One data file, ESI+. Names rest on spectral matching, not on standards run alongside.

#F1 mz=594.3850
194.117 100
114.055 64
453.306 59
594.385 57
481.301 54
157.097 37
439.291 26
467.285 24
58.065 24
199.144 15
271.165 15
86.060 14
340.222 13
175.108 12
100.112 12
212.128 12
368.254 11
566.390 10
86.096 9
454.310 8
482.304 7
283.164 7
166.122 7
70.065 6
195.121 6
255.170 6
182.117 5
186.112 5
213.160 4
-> Likely formula C30H51N5O7 ([M+H]+, ion C30H52N5O7+). Likely class: Peptidomimetics. RT 10.2 min.
Fragment ions: m/z 594.385 C30H52N5O7+ (precursor); m/z 566.390 C29H52N5O6+ (CO lost); m/z 481.301 C24H41N4O6+; m/z 467.285 C23H39N4O6+; m/z 453.306 C23H41N4O5+; m/z 439.291 C22H39N4O5+; m/z 368.254 C19H34N3O4+; m/z 340.222 C17H30N3O4+; m/z 283.164 C14H23N2O4+; m/z 271.165 C13H23N2O4+; m/z 255.170 C13H23N2O3+; m/z 213.160 C11H21N2O2+; m/z 212.128 C11H18NO3+; m/z 199.144 C10H19N2O2+; m/z 194.117 C11H16NO2+; m/z 186.112 C9H16NO3+; m/z 182.117 C10H16NO2+; m/z 175.108 C7H15N2O3+; m/z 166.122 C10H16NO+; m/z 157.097 C7H13N2O2+; m/z 114.055 C5H8NO2+; m/z 100.112 C6H14N+; m/z 86.096 C5H12N+; m/z 86.060 C4H8NO+; m/z 70.065 C4H8N+; m/z 58.065 C3H8N+
Possible structures for C30H51N5O7 [M+H]+ (probability): Destruxin B, CCC(C)C1N=C(O)C2CCCN2C(=O)C(CC(C)C)OC(=O)CCN=C(O)C(C)N(C)C(=O)C(C(C)C)N(C)C1=O, p=10%; Bursaphelocide-B, CCC(C)C1N=C(O)C2CCCN2C(=O)C(C(C)CC)OC(=O)CCN=C(O)C(C)N(C)C(=O)C(C(C)C)N(C)C1=O, p=5%; none of these, p=85%

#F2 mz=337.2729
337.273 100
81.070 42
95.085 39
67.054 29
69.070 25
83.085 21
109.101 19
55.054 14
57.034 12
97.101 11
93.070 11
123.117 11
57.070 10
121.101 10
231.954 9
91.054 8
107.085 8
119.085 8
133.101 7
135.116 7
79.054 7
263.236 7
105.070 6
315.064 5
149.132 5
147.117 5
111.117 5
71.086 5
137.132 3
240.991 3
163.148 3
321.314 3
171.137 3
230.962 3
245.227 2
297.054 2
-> Composition C21H37O3+; not identified further. RT 10.2 min.
Fragment ions: m/z 337.273 C21H37O3+ (precursor); m/z 263.236 C18H31O+ (C3H6O2 lost); m/z 245.227 C18H29+ (C3H8O3 lost); m/z 171.137 C10H19O2+; m/z 163.148 C12H19+; m/z 149.132 C11H17+; m/z 147.117 C11H15+; m/z 137.132 C10H17+; m/z 135.116 C10H15+; m/z 133.101 C10H13+; m/z 123.117 C9H15+; m/z 121.101 C9H13+; m/z 119.085 C9H11+; m/z 111.117 C8H15+; m/z 109.101 C8H13+; m/z 107.085 C8H11+; m/z 105.070 C8H9+; m/z 97.101 C7H13+; m/z 95.085 C7H11+; m/z 93.070 C7H9+; m/z 91.054 C7H7+; m/z 83.085 C6H11+; m/z 81.070 C6H9+; m/z 79.054 C6H7+; m/z 71.086 C5H11+; m/z 69.070 C5H9+; m/z 67.054 C5H7+; m/z 57.070 C4H9+; m/z 57.034 C3H5O+; m/z 55.054 C4H7+

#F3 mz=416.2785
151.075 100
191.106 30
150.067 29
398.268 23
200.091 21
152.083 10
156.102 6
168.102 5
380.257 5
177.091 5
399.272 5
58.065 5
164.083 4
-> Likely formula C25H37NO4 ([M+H]+, ion C25H38NO4+). RT 10.3 min.
Fragment ions: m/z 398.268 C25H36NO3+ (H2O lost); m/z 380.257 C25H34NO2+ (2 H2O lost); m/z 200.091 C9H14NO4+; m/z 191.106 C12H15O2+; m/z 177.091 C11H13O2+; m/z 168.102 C9H14NO2+; m/z 156.102 C8H14NO2+; m/z 152.083 C9H12O2+•; m/z 151.075 C9H11O2+; m/z 150.067 C9H10O2+•; m/z 58.065 C3H8N+
Possible structures for C25H37NO4 [M+H]+ (probability): CC1CC(C)C2C(C=CC(C3(C)OC3C)C2C(=O)C2=C(O)C(C(C)C)N(C)C2=O)C1, p=36%; none of these, p=64%

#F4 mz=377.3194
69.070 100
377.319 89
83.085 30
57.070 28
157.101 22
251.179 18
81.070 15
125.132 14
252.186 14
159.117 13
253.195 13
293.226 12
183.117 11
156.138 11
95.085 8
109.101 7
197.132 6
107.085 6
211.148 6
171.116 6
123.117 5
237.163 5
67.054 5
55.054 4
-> Composition C28H41+; not identified further. RT 10.3 min.
Fragment ions: m/z 377.319 C28H41+ (precursor); m/z 293.226 C22H29+ (C6H12 lost); m/z 253.195 C19H25+; m/z 252.186 C19H24+•; m/z 251.179 C19H23+; m/z 237.163 C18H21+; m/z 211.148 C16H19+; m/z 197.132 C15H17+; m/z 183.117 C14H15+; m/z 171.116 C13H15+; m/z 159.117 C12H15+; m/z 157.101 C12H13+; m/z 125.132 C9H17+; m/z 123.117 C9H15+; m/z 109.101 C8H13+; m/z 107.085 C8H11+; m/z 95.085 C7H11+; m/z 83.085 C6H11+; m/z 81.070 C6H9+; m/z 69.070 C5H9+; m/z 67.054 C5H7+; m/z 57.070 C4H9+; m/z 55.054 C4H7+

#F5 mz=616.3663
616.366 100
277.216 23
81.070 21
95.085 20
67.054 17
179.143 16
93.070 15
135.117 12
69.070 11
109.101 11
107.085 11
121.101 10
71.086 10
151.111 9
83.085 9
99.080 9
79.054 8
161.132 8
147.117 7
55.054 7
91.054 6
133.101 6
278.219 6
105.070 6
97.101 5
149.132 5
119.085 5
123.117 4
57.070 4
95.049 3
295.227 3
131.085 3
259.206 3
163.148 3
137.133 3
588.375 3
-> Likely formula C30H51N5O7 ([M+Na]+, ion C30H51N5NaO7+). Likely class: Peptidomimetics. This ion alone may not settle the call. RT 10.3 min.
Fragment ions: m/z 616.366 C30H51N5NaO7+ (precursor); m/z 295.227 C18H31O3+; m/z 277.216 C18H29O2+; m/z 259.206 C18H27O+; m/z 179.143 C12H19O+; m/z 163.148 C12H19+; m/z 161.132 C12H17+; m/z 151.111 C10H15O+; m/z 149.132 C11H17+; m/z 147.117 C11H15+; m/z 137.133 C10H17+; m/z 135.117 C10H15+; m/z 133.101 C10H13+; m/z 131.085 C10H11+; m/z 123.117 C9H15+; m/z 121.101 C9H13+; m/z 119.085 C9H11+; m/z 109.101 C8H13+; m/z 107.085 C8H11+; m/z 105.070 C8H9+; m/z 99.080 C6H11O+; m/z 97.101 C7H13+; m/z 95.085 C7H11+; m/z 95.049 C6H7O+; m/z 93.070 C7H9+; m/z 91.054 C7H7+; m/z 83.085 C6H11+; m/z 81.070 C6H9+; m/z 79.054 C6H7+; m/z 71.086 C5H11+; m/z 69.070 C5H9+; m/z 67.054 C5H7+; m/z 57.070 C4H9+; m/z 55.054 C4H7+

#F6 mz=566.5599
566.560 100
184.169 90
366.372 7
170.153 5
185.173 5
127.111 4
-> Likely formula C35H71N3O2 ([M+H]+, ion C35H72N3O2+). RT 10.3 min.
Fragment ions: m/z 566.560 C35H72N3O2+ (precursor); m/z 366.372 C24H48NO+; m/z 184.169 C11H22NO+; m/z 170.153 C10H20NO+; m/z 127.111 C8H15O+
Possible structures for C35H71N3O2 [M+H]+ (probability): CCCCCCCCCCCCCCCCCCCC(=O)NCCCCNCCCNC(=O)CCCCCCC (in silico), p=14%; none of these, p=86%

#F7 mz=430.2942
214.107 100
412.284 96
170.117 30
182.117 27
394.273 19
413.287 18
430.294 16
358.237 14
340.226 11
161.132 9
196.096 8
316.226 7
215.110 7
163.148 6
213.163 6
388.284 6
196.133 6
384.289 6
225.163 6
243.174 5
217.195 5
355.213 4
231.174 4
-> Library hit: C(C)C(C)c1c(O)c(C(=O)C2C3C(C)CC(C)CC3C=CC2C2(C)OC2C)c(O)n1C; C26H39NO4; [M+H]+. RT 10.3 min.
Fragment ions: m/z 430.294 C26H40NO4+ (precursor); m/z 412.284 C26H38NO3+ (H2O lost); m/z 394.273 C26H36NO2+ (2 H2O lost); m/z 388.284 C24H38NO3+ (C2H2O lost); m/z 384.289 C25H38NO2+ (CH2O2 lost); m/z 358.237 C22H32NO3+ from *C1C=CC2CC(C)CC(C)C2C1C(=O)c1c(O)c(C(C)CC)n(C)c1O; m/z 340.226 C22H30NO2+ (C4H10O2 lost); m/z 316.226 C20H30NO2+; m/z 243.174 C17H23O+; m/z 231.174 C16H23O+; m/z 225.163 C17H21+; m/z 217.195 C16H25+; m/z 214.107 C10H16NO4+; m/z 213.163 C16H21+; m/z 196.133 C11H18NO2+; m/z 196.096 C10H14NO3+ from *C(=O)c1c(O)c(C(C)CC)n(C)c1O; m/z 182.117 C10H16NO2+; m/z 170.117 C9H16NO2+ from *c1c(O)c(C(C)CC)n(C)c1O; m/z 163.148 C12H19+; m/z 161.132 C12H17+

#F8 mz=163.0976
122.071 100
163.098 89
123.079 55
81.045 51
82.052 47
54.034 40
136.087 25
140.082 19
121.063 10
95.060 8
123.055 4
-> Composition C8H11N4+; not identified further. RT 10.3 min.
Fragment ions: m/z 163.098 C8H11N4+ (precursor); m/z 136.087 C7H10N3+ (HCN lost); m/z 123.079 C6H9N3+•; m/z 122.071 C6H8N3+ (C2H3N lost); m/z 121.063 C6H7N3+•; m/z 95.060 C5H7N2+ (C3H4N2 lost); m/z 81.045 C4H5N2+ (C4H6N2 lost); m/z 54.034 C3H4N+

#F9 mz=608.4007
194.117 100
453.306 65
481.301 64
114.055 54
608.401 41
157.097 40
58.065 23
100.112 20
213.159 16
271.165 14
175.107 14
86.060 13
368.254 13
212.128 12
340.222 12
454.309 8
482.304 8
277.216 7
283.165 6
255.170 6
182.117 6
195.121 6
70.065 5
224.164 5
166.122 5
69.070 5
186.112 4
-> Likely formula C31H53N5O7 ([M+H]+, ion C31H54N5O7+). Likely class: Peptidomimetics. RT 10.3 min.
Fragment ions: m/z 608.401 C31H54N5O7+ (precursor); m/z 481.301 C24H41N4O6+; m/z 453.306 C23H41N4O5+; m/z 368.254 C19H34N3O4+; m/z 340.222 C17H30N3O4+; m/z 283.165 C14H23N2O4+; m/z 277.216 C18H29O2+; m/z 271.165 C13H23N2O4+; m/z 255.170 C13H23N2O3+; m/z 224.164 C13H22NO2+; m/z 213.159 C11H21N2O2+; m/z 212.128 C11H18NO3+; m/z 194.117 C11H16NO2+; m/z 186.112 C9H16NO3+; m/z 182.117 C10H16NO2+; m/z 175.107 C7H15N2O3+; m/z 166.122 C10H16NO+; m/z 157.097 C7H13N2O2+; m/z 114.055 C5H8NO2+; m/z 100.112 C6H14N+; m/z 86.060 C4H8NO+; m/z 70.065 C4H8N+; m/z 69.070 C5H9+; m/z 58.065 C3H8N+
Possible structures for C31H53N5O7 [M+H]+ (probability): CCC(C)C1NC(=O)C2CCCN2C(=O)C(C(C)CC)OC(=O)CCNC(=O)C(C)N(C)C(=O)C(C(C)CC)N(C)C1=O, p=7%; CCC(C)C1N=C(O)C2CCCN2C(=O)C(CC(C)C)OC(=O)CCN=C(O)C(C)N(C)C(=O)C(C(C)CC)N(C)C1=O, p=6%; none of these, p=87%

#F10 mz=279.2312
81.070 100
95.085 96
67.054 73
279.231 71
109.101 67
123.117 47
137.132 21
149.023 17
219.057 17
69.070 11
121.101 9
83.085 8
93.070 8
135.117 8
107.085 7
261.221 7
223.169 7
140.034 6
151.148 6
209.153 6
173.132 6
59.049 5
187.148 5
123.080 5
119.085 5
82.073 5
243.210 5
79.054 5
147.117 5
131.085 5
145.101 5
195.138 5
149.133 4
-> Composition C18H31O2+; not identified further. RT 10.4 min.
Fragment ions: m/z 279.231 C18H31O2+ (precursor); m/z 261.221 C18H29O+ (H2O lost); m/z 243.210 C18H27+ (2 H2O lost); m/z 223.169 C14H23O2+ (C4H8 lost); m/z 209.153 C13H21O2+ (C5H10 lost); m/z 195.138 C12H19O2+ (C6H12 lost); m/z 151.148 C11H19+; m/z 149.133 C11H17+; m/z 147.117 C11H15+; m/z 145.101 C11H13+; m/z 137.132 C10H17+; m/z 135.117 C10H15+; m/z 131.085 C10H11+; m/z 123.117 C9H15+; m/z 123.080 C8H11O+; m/z 121.101 C9H13+; m/z 119.085 C9H11+; m/z 109.101 C8H13+; m/z 107.085 C8H11+; m/z 95.085 C7H11+; m/z 93.070 C7H9+; m/z 83.085 C6H11+; m/z 81.070 C6H9+; m/z 79.054 C6H7+; m/z 69.070 C5H9+; m/z 67.054 C5H7+; m/z 59.049 C3H7O+

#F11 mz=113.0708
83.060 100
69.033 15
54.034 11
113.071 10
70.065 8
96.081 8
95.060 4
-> Composition C5H9N2O+; not identified further. RT 10.4 min.
Fragment ions: m/z 113.071 C5H9N2O+ (precursor); m/z 95.060 C5H7N2+ (H2O lost); m/z 83.060 C4H7N2+ (CH2O lost); m/z 70.065 C4H8N+ (HNCO lost); m/z 69.033 C4H5O+ (CH4N2 lost); m/z 54.034 C3H4N+ (C2H5NO lost)

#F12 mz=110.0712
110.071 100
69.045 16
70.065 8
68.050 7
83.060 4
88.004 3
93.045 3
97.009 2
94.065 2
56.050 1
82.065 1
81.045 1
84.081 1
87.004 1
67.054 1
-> Composition C5H8N3+; not identified further. RT 10.4 min.
Fragment ions: m/z 110.071 C5H8N3+ (precursor); m/z 93.045 C5H5N2+ (NH3 lost); m/z 83.060 C4H7N2+ (HCN lost); m/z 81.045 C4H5N2+ (CH3N lost); m/z 70.065 C4H8N+ (CN2 lost); m/z 69.045 C3H5N2+ (C2H3N lost); m/z 68.050 C4H6N+ (CH2N2 lost); m/z 56.050 C3H6N+ (C2H2N2 lost)

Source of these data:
Organism or sample type: Alternaria
Mass spectrometer: Q Exactive
Extract: ethyl acetate
Method: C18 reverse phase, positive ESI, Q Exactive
Material: fungal culture extract
Time: 3 weeks
Title: Chemical and Genetic Fungal Diversity
